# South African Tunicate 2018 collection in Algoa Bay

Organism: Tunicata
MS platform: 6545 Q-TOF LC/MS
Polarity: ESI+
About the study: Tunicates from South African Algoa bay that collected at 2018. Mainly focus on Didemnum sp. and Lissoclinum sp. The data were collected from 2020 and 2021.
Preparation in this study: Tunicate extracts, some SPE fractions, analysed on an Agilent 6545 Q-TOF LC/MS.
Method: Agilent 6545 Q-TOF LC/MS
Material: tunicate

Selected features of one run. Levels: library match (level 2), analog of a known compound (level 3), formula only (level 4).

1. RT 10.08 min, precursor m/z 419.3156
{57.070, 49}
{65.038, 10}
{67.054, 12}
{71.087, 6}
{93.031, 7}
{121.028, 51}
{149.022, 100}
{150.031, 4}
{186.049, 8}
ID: [M+H]+, C26H42O4, CC(C)CCCCCCOC(=O)c1ccccc1C(=O)OCCCCCCC(C)C, Diisononyl phthalate [level 2] Stereochemistry is not determined.
Annotated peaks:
121.028 C7H5O2+
65.038 C5H5+
57.070 C4H9+

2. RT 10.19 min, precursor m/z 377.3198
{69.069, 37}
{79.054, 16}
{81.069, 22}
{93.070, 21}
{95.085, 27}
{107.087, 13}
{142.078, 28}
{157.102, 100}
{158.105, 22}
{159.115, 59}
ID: The ion is C28H41+.
Annotated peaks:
157.102 C12H13+
142.078 C11H10+•
95.085 C7H11+
93.070 C7H9+
81.069 C6H9+
79.054 C6H7+

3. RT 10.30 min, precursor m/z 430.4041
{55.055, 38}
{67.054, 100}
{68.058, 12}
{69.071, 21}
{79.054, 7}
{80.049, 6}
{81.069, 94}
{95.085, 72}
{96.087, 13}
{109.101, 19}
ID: Tentative composition C29H52NO+.
Annotated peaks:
109.101 C8H13+
95.085 C7H11+
81.069 C6H9+
80.049 C5H6N+
79.054 C6H7+
69.071 C5H9+
67.054 C5H7+
55.055 C4H7+

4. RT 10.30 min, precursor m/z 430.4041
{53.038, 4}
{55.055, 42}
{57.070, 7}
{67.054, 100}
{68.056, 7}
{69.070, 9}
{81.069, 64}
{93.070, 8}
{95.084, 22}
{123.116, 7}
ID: Tentative composition C29H52NO+.
Annotated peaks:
123.116 C9H15+
93.070 C7H9+
81.069 C6H9+
69.070 C5H9+
67.054 C5H7+
57.070 C4H9+
55.055 C4H7+
53.038 C4H5+

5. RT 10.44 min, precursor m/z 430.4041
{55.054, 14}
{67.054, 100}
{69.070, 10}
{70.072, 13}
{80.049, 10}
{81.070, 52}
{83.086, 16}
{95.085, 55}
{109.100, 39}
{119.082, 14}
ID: Tentative composition C29H52NO+.
Annotated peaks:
109.100 C8H13+
95.085 C7H11+
83.086 C6H11+
81.070 C6H9+
80.049 C5H6N+
69.070 C5H9+
67.054 C5H7+
55.054 C4H7+

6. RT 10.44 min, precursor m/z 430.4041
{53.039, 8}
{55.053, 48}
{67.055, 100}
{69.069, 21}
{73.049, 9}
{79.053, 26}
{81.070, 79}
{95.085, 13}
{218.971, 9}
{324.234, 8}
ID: Tentative composition C29H52NO+.
Annotated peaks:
95.085 C7H11+
81.070 C6H9+
69.069 C5H9+
67.055 C5H7+
55.053 C4H7+
53.039 C4H5+

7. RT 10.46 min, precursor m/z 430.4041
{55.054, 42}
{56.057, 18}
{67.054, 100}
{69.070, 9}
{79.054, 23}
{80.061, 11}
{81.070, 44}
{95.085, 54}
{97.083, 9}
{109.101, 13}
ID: Tentative composition C29H52NO+.
Annotated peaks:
109.101 C8H13+
95.085 C7H11+
81.070 C6H9+
79.054 C6H7+
69.070 C5H9+
67.054 C5H7+
55.054 C4H7+

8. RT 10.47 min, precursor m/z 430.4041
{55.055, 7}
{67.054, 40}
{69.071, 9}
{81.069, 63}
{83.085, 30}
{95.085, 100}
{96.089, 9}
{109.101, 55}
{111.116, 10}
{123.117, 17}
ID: Tentative composition C29H52NO+.
Annotated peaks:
123.117 C9H15+
111.116 C8H15+
109.101 C8H13+
95.085 C7H11+
83.085 C6H11+
81.069 C6H9+
69.071 C5H9+
67.054 C5H7+

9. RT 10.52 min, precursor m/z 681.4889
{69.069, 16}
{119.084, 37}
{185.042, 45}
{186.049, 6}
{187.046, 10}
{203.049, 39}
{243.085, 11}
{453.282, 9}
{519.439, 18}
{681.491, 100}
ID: Unknown.

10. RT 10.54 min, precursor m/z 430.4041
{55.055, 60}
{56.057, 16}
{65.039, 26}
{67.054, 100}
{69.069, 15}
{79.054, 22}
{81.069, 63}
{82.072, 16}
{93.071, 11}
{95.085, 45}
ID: Tentative composition C29H52NO+.
Annotated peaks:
95.085 C7H11+
81.069 C6H9+
79.054 C6H7+
67.054 C5H7+
65.039 C5H5+
55.055 C4H7+

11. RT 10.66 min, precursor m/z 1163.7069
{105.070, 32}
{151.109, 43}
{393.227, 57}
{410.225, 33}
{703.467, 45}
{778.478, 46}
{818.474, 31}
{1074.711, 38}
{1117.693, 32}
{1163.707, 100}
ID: No annotation.

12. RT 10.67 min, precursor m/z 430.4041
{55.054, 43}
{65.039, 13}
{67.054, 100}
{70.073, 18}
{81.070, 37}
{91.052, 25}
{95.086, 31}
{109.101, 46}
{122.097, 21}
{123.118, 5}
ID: Likely formula C29H51NO ([M+H]+, ion C29H52NO+).
Annotated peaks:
122.097 C8H12N+
109.101 C8H13+
95.086 C7H11+
81.070 C6H9+
67.054 C5H7+
65.039 C5H5+
55.054 C4H7+

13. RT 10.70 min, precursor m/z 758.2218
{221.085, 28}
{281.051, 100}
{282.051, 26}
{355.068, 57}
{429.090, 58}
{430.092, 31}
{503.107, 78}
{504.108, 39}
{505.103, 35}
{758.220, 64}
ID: Unknown.

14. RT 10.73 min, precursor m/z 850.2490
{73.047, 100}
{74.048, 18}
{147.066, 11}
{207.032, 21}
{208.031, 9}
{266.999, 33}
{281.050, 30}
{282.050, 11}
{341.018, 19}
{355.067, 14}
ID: Unassigned.

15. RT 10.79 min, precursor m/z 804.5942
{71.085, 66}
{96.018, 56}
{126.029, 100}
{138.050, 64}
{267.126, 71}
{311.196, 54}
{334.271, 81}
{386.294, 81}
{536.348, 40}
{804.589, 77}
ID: No annotation.

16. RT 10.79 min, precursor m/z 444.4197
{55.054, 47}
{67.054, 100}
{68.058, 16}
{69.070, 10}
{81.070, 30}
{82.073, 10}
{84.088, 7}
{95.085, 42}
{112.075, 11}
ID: The ion is C30H54NO+.
Annotated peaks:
112.075 C6H10NO+
95.085 C7H11+
81.070 C6H9+
69.070 C5H9+
67.054 C5H7+
55.054 C4H7+

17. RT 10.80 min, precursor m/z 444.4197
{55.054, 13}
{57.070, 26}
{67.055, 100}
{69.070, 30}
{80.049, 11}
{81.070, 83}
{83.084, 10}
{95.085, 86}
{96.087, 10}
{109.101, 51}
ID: The ion is C30H54NO+.
Annotated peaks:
109.101 C8H13+
95.085 C7H11+
81.070 C6H9+
80.049 C5H6N+
69.070 C5H9+
67.055 C5H7+
57.070 C4H9+
55.054 C4H7+

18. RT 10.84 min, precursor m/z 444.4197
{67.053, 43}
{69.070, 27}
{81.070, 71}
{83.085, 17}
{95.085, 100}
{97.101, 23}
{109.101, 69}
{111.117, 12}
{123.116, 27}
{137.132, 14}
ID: Tentative composition C30H54NO+.
Annotated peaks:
137.132 C10H17+
123.116 C9H15+
111.117 C8H15+
109.101 C8H13+
97.101 C7H13+
95.085 C7H11+
83.085 C6H11+
81.070 C6H9+
69.070 C5H9+
67.053 C5H7+

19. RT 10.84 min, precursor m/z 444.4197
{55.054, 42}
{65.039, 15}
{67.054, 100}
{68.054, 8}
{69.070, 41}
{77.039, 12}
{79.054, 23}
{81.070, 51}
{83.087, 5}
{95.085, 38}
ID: The ion is C30H54NO+.
Annotated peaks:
95.085 C7H11+
81.070 C6H9+
79.054 C6H7+
77.039 C6H5+
69.070 C5H9+
67.054 C5H7+
65.039 C5H5+
55.054 C4H7+

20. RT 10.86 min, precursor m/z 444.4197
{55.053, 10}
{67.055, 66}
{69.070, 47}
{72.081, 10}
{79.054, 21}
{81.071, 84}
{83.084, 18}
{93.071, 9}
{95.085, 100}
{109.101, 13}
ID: The ion is C30H54NO+.
Annotated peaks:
109.101 C8H13+
95.085 C7H11+
81.071 C6H9+
79.054 C6H7+
72.081 C4H10N+
69.070 C5H9+
67.055 C5H7+
55.053 C4H7+

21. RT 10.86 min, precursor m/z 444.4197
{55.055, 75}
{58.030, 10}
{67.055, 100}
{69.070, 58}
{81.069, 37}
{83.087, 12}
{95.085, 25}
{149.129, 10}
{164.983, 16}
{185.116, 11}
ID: The ion is C30H54NO+.
Annotated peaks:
95.085 C7H11+
81.069 C6H9+
69.070 C5H9+
67.055 C5H7+
55.055 C4H7+

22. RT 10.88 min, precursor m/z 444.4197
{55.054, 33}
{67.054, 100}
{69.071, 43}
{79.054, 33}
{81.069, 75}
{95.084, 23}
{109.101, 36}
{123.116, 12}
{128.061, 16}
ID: The ion is C30H54NO+.
Annotated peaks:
109.101 C8H13+
81.069 C6H9+
79.054 C6H7+
67.054 C5H7+
55.054 C4H7+

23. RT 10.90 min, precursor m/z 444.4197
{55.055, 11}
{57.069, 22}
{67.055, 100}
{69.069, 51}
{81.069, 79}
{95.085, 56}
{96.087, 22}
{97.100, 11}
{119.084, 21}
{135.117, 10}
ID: The ion is C30H54NO+.
Annotated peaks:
135.117 C10H15+
97.100 C7H13+
95.085 C7H11+
81.069 C6H9+
69.069 C5H9+
67.055 C5H7+
57.069 C4H9+
55.055 C4H7+

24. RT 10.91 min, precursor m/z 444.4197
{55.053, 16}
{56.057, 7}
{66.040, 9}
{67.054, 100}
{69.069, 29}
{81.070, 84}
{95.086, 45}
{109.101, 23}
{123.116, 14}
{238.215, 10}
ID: The ion is C30H54NO+.
Annotated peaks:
238.215 C15H28NO+
123.116 C9H15+
109.101 C8H13+
95.086 C7H11+
81.070 C6H9+
69.069 C5H9+
67.054 C5H7+

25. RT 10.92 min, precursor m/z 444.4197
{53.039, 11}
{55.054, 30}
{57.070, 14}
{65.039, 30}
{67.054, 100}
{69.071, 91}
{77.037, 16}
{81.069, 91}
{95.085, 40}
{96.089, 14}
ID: The ion is C30H54NO+.
Annotated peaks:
95.085 C7H11+
81.069 C6H9+
69.071 C5H9+
67.054 C5H7+
65.039 C5H5+
57.070 C4H9+
55.054 C4H7+
53.039 C4H5+

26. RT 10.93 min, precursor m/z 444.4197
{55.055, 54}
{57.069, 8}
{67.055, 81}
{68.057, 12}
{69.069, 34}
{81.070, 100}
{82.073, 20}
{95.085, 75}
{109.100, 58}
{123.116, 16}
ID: The ion is C30H54NO+.
Annotated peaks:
123.116 C9H15+
95.085 C7H11+
81.070 C6H9+
69.069 C5H9+
67.055 C5H7+
57.069 C4H9+
55.055 C4H7+

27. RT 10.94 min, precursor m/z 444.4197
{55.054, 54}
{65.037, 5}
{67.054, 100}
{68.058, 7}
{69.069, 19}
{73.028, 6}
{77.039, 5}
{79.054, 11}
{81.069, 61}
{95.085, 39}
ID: The ion is C30H54NO+.
Annotated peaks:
95.085 C7H11+
81.069 C6H9+
79.054 C6H7+
77.039 C6H5+
69.069 C5H9+
67.054 C5H7+
55.054 C4H7+

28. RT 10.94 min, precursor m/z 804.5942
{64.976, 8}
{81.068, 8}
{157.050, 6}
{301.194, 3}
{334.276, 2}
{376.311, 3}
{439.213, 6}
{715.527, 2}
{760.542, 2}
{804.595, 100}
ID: Unassigned.

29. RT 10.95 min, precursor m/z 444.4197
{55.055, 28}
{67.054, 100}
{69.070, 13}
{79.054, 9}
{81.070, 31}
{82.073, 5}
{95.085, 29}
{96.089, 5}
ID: The ion is C30H54NO+.
Annotated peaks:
95.085 C7H11+
81.070 C6H9+
79.054 C6H7+
69.070 C5H9+
67.054 C5H7+
55.055 C4H7+

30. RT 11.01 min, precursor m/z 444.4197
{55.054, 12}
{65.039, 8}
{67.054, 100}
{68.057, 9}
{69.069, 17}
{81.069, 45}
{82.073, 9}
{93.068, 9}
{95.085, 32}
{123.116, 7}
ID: The ion is C30H54NO+.
Annotated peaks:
123.116 C9H15+
95.085 C7H11+
81.069 C6H9+
69.069 C5H9+
67.054 C5H7+
65.039 C5H5+
55.054 C4H7+
